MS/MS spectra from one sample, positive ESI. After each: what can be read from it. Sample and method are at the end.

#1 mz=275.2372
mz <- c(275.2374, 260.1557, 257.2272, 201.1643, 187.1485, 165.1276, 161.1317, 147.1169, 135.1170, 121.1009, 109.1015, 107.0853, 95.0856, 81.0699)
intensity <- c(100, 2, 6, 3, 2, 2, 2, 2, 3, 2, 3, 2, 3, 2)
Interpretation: Main product ions: 257.2272 C19H29+, 201.1643 C15H21+, 147.1169 C11H15+, 135.1170 C10H15+, 109.1015 C8H13+, 95.0856 C7H11+. Composition C19H31O+; not identified further. Retention 21.0 min.

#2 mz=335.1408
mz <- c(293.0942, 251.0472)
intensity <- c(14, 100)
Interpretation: Fragment formulas: 293.0942 C15H18O4P+, 251.0472 C12H12O4P+. Ion C18H24O4P+, likely [M+H]+ of C18H23O4P; structure open. Likely class: Organic phosphoric acids and derivatives. Retention 21.0 min.
Chance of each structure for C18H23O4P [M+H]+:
bis(2-propan-2-ylphenyl) hydrogen phosphate, CC(C)c1ccccc1OP(=O)(O)Oc1ccccc1C(C)C, p=0.06
bis(4-propan-2-ylphenyl) hydrogen phosphate, CC(C)c1ccc(OP(=O)(O)Oc2ccc(C(C)C)cc2)cc1, p=0.06
bis(3-propan-2-ylphenyl) hydrogen phosphate, CC(C)c1cccc(OP(=O)(O)Oc2cccc(C(C)C)c2)c1, p=0.06
other, p=0.82

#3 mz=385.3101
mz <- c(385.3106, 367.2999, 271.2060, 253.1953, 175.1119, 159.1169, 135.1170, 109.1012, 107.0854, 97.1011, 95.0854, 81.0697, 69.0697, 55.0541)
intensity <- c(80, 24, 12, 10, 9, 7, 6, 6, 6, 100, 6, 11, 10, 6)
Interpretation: Peaks explained: 367.2999 C26H39O+, 271.2060 C19H27O+, 253.1953 C19H25+, 97.1011 C7H13+, 81.0697 C6H9+, 69.0697 C5H9+. Composition C26H41O2+; not identified further. Likely class: Steroids and steroid derivatives. Retention 21.2 min.

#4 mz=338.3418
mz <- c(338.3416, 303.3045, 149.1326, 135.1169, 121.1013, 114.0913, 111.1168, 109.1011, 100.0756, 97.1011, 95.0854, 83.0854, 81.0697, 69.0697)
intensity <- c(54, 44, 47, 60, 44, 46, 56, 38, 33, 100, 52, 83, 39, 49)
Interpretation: Peaks explained: 97.1011 C7H13+, 83.0854 C6H11+. [M+H]+ of FA 22:1 amide, C22H43NO; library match, given at the level the spectrum supports. The chain is known only by its carbons and double bonds. Compound class: fatty acid amide. Retention 21.3 min.

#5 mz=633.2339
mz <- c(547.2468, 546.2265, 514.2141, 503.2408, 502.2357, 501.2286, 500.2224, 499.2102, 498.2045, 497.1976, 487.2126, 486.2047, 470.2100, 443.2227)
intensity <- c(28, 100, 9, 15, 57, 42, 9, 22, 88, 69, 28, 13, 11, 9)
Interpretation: Not annotated. Retention 21.3 min.

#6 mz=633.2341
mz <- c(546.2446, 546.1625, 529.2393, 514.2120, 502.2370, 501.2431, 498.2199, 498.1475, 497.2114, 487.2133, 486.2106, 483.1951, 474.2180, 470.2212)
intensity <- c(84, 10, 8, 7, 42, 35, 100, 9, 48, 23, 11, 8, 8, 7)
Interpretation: Not annotated. Retention 21.3 min.

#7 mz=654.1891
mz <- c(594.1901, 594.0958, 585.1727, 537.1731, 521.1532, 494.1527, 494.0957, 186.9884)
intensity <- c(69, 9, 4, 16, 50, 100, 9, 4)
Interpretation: Not annotated. Retention 21.3 min.

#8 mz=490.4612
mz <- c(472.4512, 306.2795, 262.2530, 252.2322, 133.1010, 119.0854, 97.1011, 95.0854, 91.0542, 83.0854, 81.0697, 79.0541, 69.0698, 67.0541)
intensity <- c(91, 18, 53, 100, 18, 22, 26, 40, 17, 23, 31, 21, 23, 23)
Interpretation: Assigned ions: 472.4512 C32H58NO+, 262.2530 C18H32N+, 252.2322 C16H30NO+, 95.0854 C7H11+. Composition C32H60NO2+; not identified further. Retention 21.5 min.

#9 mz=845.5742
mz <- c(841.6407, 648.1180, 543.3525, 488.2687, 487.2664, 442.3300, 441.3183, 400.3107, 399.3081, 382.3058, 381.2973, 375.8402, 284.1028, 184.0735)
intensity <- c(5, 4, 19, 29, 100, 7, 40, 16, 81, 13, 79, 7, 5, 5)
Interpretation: Unknown. Retention 21.5 min.

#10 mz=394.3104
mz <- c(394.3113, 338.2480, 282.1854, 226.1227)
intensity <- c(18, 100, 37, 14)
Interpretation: Fragments: 338.2480 C23H32NO+, 282.1854 C19H24NO+, 226.1227 C15H16NO+. Ion C27H40NO+, likely [M+H]+ of C27H39NO; structure open. Retention 21.7 min.

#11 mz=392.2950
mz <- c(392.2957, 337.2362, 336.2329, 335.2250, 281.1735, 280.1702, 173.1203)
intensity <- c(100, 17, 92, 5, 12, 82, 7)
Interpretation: Peaks explained: 336.2329 C23H30NO+, 280.1702 C19H22NO+. Ion C27H38NO+, likely [M+H]+ of C27H37NO; structure open. Retention 21.7 min.

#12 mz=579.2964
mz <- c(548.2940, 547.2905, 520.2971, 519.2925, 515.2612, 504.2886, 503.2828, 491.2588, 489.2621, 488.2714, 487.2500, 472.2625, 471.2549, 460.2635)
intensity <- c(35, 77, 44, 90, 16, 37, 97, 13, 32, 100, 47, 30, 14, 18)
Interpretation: No annotation. Retention 21.9 min.

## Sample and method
Source given for the study: environmental samples
Acquired on: Q Exactive
Preparation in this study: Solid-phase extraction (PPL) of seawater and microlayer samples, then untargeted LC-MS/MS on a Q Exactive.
Extract: solid-phase extraction (PPL)
Setting: seaspray mesocosm
Material: total organic matter
Data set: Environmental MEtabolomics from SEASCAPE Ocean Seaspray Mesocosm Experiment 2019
